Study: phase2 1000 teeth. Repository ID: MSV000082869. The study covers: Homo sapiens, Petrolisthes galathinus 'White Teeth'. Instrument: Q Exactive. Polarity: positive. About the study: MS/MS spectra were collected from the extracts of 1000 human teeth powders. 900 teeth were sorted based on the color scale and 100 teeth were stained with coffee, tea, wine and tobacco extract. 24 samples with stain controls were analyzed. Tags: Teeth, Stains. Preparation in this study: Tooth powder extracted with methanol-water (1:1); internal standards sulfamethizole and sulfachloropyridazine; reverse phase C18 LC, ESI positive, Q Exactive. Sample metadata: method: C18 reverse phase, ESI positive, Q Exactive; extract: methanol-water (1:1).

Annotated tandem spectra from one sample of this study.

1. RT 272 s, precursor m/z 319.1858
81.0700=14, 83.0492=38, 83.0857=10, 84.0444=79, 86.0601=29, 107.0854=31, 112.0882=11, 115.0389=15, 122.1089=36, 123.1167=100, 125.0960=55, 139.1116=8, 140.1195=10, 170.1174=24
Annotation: Ion C14H27N2O6+, likely [M+NH4]+ of C14H23NO6; structure open. Class: Fatty Acyls. Another ion of the same compound would help confirm this. (p = 0.90).
Peak assignments: 81.0700 = C6H9+ | 83.0492 = C5H7O+ | 83.0857 = C6H11+ | 84.0444 = C4H6NO+ | 86.0601 = C4H8NO+ | 107.0854 = C8H11+ | 115.0389 = C5H7O3+ | 123.1167 = C9H15+ | 125.0960 = C8H13O+ | 139.1116 = C9H15O+ | 170.1174 = C9H16NO2+

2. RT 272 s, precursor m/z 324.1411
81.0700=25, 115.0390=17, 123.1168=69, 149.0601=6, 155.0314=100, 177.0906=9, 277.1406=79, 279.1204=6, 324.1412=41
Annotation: Ion C14H23NNaO6+, likely [M+Na]+ of C14H23NO6; structure open. Class: Fatty Acyls. (p = 0.96).
Peak assignments: 81.0700 = C6H9+ | 115.0390 = C5H7O3+ | 123.1168 = C9H15+ | 149.0601 = C9H9O2+ | 155.0314 = C5H8NaO4+ | 177.0906 = C11H13O2+ | 279.1204 = C13H20NaO5+ loss of CH3NO | 324.1412 = C14H23NNaO6+ precursor

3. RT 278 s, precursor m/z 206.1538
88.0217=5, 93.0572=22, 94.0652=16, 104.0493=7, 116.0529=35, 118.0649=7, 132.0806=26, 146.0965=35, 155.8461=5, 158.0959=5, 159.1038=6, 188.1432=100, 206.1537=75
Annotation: Ion C13H20NO+, likely [M+H]+ of C13H19NO; structure open. (p = 0.96).
Peak assignments: 93.0572 = C6H7N+• | 94.0652 = C6H8N+ | 104.0493 = C7H6N+ | 118.0649 = C8H8N+ loss of C5H12O | 132.0806 = C9H10N+ loss of C4H10O | 146.0965 = C10H12N+ loss of C3H8O | 158.0959 = C11H12N+ loss of C2H8O | 188.1432 = C13H18N+ loss of H2O | 206.1537 = C13H20NO+ precursor

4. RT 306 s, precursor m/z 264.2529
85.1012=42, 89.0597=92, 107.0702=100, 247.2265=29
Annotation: Ion C14H34NO3+, likely [M+NH4]+ of C14H30O3; structure open. Class: Organooxygen compounds. (p = 0.98).
Chance of each structure for C14H30O3 [M+NH4]+: 2-(2-decoxyethoxy)ethanol, CCCCCCCCCCOCCOCCO: 0.30 | 2-[2-(8-methylnonoxy)ethoxy]ethanol, CC(C)CCCCCCCOCCOCCO: 0.07 | something else: 0.63
Peak assignments: 85.1012 = C6H13+ | 107.0702 = C4H11O3+ | 247.2265 = C14H31O3+ loss of NH3

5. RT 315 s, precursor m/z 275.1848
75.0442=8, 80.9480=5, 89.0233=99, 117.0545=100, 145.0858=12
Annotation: Ion C14H27O5+, likely [M+H]+ of C14H26O5; structure open. (p = 0.98).
Peak assignments: 75.0442 = C3H7O2+ | 89.0233 = C3H5O3+ | 117.0545 = C5H9O3+ | 145.0858 = C7H13O3+

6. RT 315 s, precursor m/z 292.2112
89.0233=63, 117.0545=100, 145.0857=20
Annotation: Ion formula probably C14H30NO5+. (p = 0.68).
Peak assignments: 89.0233 = C3H5O3+ | 117.0545 = C5H9O3+ | 145.0857 = C7H13O3+

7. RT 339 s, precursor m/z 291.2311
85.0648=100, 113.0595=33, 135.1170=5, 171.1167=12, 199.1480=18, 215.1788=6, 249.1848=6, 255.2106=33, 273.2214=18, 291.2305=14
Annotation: Ion C19H31O2+, likely [M+H]+ of C19H30O2; structure open. (p = 0.73).
Peak assignments: 85.0648 = C5H9O+ | 113.0595 = C6H9O2+ | 135.1170 = C10H15+ | 215.1788 = C16H23+ loss of C3H8O2 | 249.1848 = C16H25O2+ loss of C3H6 | 255.2106 = C19H27+ loss of 2 H2O | 273.2214 = C19H29O+ loss of H2O | 291.2305 = C19H31O2+ precursor
